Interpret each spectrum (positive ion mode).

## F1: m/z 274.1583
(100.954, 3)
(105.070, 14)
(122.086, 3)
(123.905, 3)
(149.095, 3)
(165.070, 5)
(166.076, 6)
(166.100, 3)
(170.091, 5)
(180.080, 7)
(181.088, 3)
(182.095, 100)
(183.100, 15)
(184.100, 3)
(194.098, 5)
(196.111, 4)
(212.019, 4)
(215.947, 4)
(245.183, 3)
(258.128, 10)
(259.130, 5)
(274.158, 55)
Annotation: Likely formula C20H19N ([M+H]+, ion C20H20N+). Likely class: Benzene and substituted derivatives. Confidence 0.91. RT 2.5 min.
Annotated peaks: 105.070 = C8H9+ (loss of C12H11N); 165.070 = C13H9+ (loss of C7H11N); 180.080 = C13H10N+ (loss of C7H10); 182.095 = C13H12N+ (loss of C7H8); 258.128 = C19H16N+ (loss of CH4); 274.158 = precursor

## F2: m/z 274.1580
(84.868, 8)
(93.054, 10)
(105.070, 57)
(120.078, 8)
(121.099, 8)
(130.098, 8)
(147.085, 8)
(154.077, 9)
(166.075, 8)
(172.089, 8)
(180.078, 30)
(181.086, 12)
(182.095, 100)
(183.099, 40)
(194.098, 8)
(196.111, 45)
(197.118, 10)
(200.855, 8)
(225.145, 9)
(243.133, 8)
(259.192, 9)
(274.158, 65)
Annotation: Likely formula C20H19N ([M+H]+, ion C20H20N+). Confidence 0.91. RT 10.5 min.
Annotated peaks: 105.070 = C8H9+ (loss of C12H11N); 121.099 = C9H13+ (loss of C11H7N); 182.095 = C13H12N+ (loss of C7H8); 196.111 = C14H14N+ (loss of C6H6); 274.158 = precursor
Structure candidates for C20H19N [M+H]+, most likely first: 4-methyl-N-(4-methylphenyl)-N-phenylaniline, Cc1ccc(N(c2ccccc2)c2ccc(C)cc2)cc1, p=14%; none of these, p=86%

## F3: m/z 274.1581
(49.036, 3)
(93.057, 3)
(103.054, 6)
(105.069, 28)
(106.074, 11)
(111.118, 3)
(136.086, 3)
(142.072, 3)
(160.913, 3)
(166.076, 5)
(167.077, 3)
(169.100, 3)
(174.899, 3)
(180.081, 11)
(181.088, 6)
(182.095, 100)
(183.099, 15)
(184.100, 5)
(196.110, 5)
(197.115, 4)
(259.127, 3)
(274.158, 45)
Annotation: Likely formula C20H19N ([M+H]+, ion C20H20N+). Likely class: Benzene and substituted derivatives. Confidence 0.95. RT 14.5 min.
Annotated peaks: 103.054 = C8H7+ (loss of C12H13N); 105.069 = C8H9+ (loss of C12H11N); 180.081 = C13H10N+ (loss of C7H10); 182.095 = C13H12N+ (loss of C7H8); 196.110 = C14H14N+ (loss of C6H6); 274.158 = precursor

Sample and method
MS platform: maXis
This injection: method: organic extract, maXis; run type: blank
Project: Human dataset
